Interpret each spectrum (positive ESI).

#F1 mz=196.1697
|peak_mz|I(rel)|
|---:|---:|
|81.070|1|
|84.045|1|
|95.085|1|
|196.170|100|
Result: The ion is C12H22NO+. (p = 1.00). Retention 724 s. CE 30.
Peaks: 81.070 C6H9+ (C6H13NO lost); 84.045 C4H6NO+ (C8H16 lost); 95.085 C7H11+ (C5H11NO lost); 196.170 precursor

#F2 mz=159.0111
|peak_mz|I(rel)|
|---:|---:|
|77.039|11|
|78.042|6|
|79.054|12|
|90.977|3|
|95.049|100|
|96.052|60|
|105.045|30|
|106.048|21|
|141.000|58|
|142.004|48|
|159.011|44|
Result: Benzenesulfonic acid, O=S(=O)(O)c1ccccc1; C6H6O3S, [M+H]+. No standard was run. Class: Benzene and substituted derivatives. (p = 0.96). Retention 723 s. CE 30.
Structure candidates for C6H6O3S [M+H]+, most likely first: 0.96 Benzenesulfonic acid, O=S(=O)(O)c1ccccc1; 0.04 not listed
Peaks: 77.039 C6H5+ phenyl; 79.054 C6H7+ (piece *c1ccccc1); 95.049 C6H7O+ (O2S lost); 141.000 C6H5O2S+ (H2O lost); 159.011 precursor

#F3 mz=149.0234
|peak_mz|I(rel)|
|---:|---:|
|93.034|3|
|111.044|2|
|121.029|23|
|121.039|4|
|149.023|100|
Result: The ion is C8H5O3+. (p = 1.00). Retention 729 s. CE 30.
Peaks: 93.034 C6H5O+ (C2O2 lost); 121.029 C7H5O2+ (CO lost); 149.023 precursor

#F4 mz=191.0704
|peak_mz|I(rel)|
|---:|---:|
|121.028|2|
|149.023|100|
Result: The ion is C11H11O3+. (p = 0.99). Retention 728 s. CE 30.
Structure candidates for C11H12O4 [M+H-H2O]+, most likely first: 0.40 2-propoxycarbonylbenzoic acid, CCCOC(=O)c1ccccc1C(=O)O; 0.60 not listed
Peaks: 149.023 C8H5O3+ (C3H6 lost)

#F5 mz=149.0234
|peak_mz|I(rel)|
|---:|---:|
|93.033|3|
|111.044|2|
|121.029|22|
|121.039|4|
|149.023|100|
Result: The ion is C8H5O3+. (p = 1.00). Retention 724 s. CE 30.
Peaks: 93.033 C6H5O+ (C2O2 lost); 121.029 C7H5O2+ (CO lost); 149.023 precursor

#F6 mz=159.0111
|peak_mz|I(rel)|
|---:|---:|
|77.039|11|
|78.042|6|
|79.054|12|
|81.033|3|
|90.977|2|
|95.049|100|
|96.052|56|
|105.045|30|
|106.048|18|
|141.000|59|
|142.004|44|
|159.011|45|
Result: Benzenesulfonic acid, O=S(=O)(O)c1ccccc1; C6H6O3S, [M+H]+. No standard was run. Class: Benzene and substituted derivatives. (p = 0.96). Retention 726 s. CE 30.
Structure candidates for C6H6O3S [M+H]+, most likely first: 0.96 Benzenesulfonic acid, O=S(=O)(O)c1ccccc1; 0.04 not listed
Peaks: 77.039 C6H5+ phenyl; 79.054 C6H7+ (piece *c1ccccc1); 95.049 C6H7O+ (O2S lost); 141.000 C6H5O2S+ (H2O lost); 159.011 precursor

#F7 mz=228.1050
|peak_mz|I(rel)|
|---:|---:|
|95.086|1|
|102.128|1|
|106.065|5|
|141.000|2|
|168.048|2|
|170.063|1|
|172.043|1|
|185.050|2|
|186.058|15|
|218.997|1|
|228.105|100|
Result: C11H18NO2S+ fits the precursor and fragments; [M+H]+ of C11H17NO2S. Structure not assigned. Retention 726 s. CE 30.
Peaks: 106.065 C7H8N+ (C4H10O2S lost); 141.000 C6H5O2S+ (C5H13N lost); 168.048 C8H10NOS+ (C3H8O lost); 170.063 C8H12NOS+ (C3H6O lost); 172.043 C7H10NO2S+ (C4H8 lost); 185.050 C8H11NO2S+•; 186.058 C8H12NO2S+ (C3H6 lost); 228.105 precursor

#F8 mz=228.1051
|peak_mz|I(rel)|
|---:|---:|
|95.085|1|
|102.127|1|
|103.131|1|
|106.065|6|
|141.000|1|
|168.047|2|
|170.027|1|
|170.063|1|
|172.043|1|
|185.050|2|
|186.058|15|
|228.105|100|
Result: C11H18NO2S+ fits the precursor and fragments; [M+H]+ of C11H17NO2S. Structure not assigned. Retention 731 s. CE 30.
Peaks: 95.085 C7H11+ (C4H7NO2S lost); 106.065 C7H8N+ (C4H10O2S lost); 141.000 C6H5O2S+ (C5H13N lost); 168.047 C8H10NOS+ (C3H8O lost); 170.063 C8H12NOS+ (C3H6O lost); 185.050 C8H11NO2S+•; 186.058 C8H12NO2S+ (C3H6 lost); 228.105 precursor

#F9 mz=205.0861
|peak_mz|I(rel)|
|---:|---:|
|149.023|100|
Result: The ion is C12H13O3+. (p = 0.96). Retention 729 s. CE 30.
Peaks: 149.023 C8H5O3+ (C4H8 lost)

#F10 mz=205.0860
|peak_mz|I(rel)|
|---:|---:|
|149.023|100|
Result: The ion is C12H13O3+. (p = 0.97). Retention 724 s. CE 30.
Peaks: 149.023 C8H5O3+ (C4H8 lost)

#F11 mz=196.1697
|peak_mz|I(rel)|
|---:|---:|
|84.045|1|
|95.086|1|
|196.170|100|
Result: The ion is C12H22NO+. (p = 0.99). Retention 727 s. CE 30.
Peaks: 84.045 C4H6NO+ (C8H16 lost); 95.086 C7H11+ (C5H11NO lost); 196.170 precursor

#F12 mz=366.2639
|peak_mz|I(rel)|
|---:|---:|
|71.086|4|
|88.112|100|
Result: The ion is C21H36NO4+. (p = 0.91). Retention 727 s. CE 30.
Peaks: 71.086 C5H11+; 88.112 C5H14N+

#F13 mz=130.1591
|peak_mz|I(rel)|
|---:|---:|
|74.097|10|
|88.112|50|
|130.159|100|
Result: The ion is C8H20N+. Class: Organonitrogen compounds. (p = 1.00). Retention 729 s. CE 30.
Peaks: 74.097 C4H12N+ (C4H8 lost); 88.112 C5H14N+ (C3H6 lost); 130.159 precursor

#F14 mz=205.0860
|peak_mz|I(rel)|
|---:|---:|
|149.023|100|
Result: The ion is C12H13O3+. (p = 0.97). Retention 727 s. CE 30.
Peaks: 149.023 C8H5O3+ (C4H8 lost)

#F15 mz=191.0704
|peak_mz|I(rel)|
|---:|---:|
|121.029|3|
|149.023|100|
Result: The ion is C11H11O3+. (p = 0.99). Retention 726 s. CE 30.
Structure candidates for C11H12O4 [M+H-H2O]+, most likely first: 0.40 2-propoxycarbonylbenzoic acid, CCCOC(=O)c1ccccc1C(=O)O; 0.60 not listed
Peaks: 149.023 C8H5O3+ (C3H6 lost)

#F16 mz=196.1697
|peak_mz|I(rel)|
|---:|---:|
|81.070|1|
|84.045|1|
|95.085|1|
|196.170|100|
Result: The ion is C12H22NO+. (p = 1.00). Retention 729 s. CE 30.
Peaks: 81.070 C6H9+ (C6H13NO lost); 84.045 C4H6NO+ (C8H16 lost); 95.085 C7H11+ (C5H11NO lost); 196.170 precursor

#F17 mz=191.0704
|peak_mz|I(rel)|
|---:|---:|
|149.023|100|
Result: The ion is C11H11O3+. (p = 0.99). Retention 731 s. CE 30.
Structure candidates for C11H12O4 [M+H-H2O]+, most likely first: 0.40 2-propoxycarbonylbenzoic acid, CCCOC(=O)c1ccccc1C(=O)O; 0.60 not listed
Peaks: 149.023 C8H5O3+ (C3H6 lost)

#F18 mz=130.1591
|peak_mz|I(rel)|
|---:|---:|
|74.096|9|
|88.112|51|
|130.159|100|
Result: The ion is C8H20N+. Class: Organonitrogen compounds. (p = 1.00). Retention 724 s. CE 30.
Peaks: 74.096 C4H12N+ (C4H8 lost); 88.112 C5H14N+ (C3H6 lost); 130.159 precursor

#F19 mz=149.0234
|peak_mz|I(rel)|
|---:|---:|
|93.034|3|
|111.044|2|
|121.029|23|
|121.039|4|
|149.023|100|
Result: The ion is C8H5O3+. (p = 1.00). Retention 726 s. CE 30.
Peaks: 93.034 C6H5O+ (C2O2 lost); 121.029 C7H5O2+ (CO lost); 149.023 precursor

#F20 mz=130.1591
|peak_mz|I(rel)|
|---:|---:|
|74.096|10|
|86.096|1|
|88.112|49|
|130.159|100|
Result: The ion is C8H20N+. Class: Organonitrogen compounds. (p = 1.00). Retention 726 s. CE 30.
Peaks: 74.096 C4H12N+ (C4H8 lost); 88.112 C5H14N+ (C3H6 lost); 130.159 precursor

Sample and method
Organism or sample type: Homo sapiens
Mass spectrometer: Thermo Q Exactive HF hybrid Orbitrap
Sample: treatment: fatty acid supplementation; genotype: HADHA knockout; method: reversed phase C18, positive mode; material: iPSC-derived cardiomyocytes; time: 6 days; mass range: lowmz
Study: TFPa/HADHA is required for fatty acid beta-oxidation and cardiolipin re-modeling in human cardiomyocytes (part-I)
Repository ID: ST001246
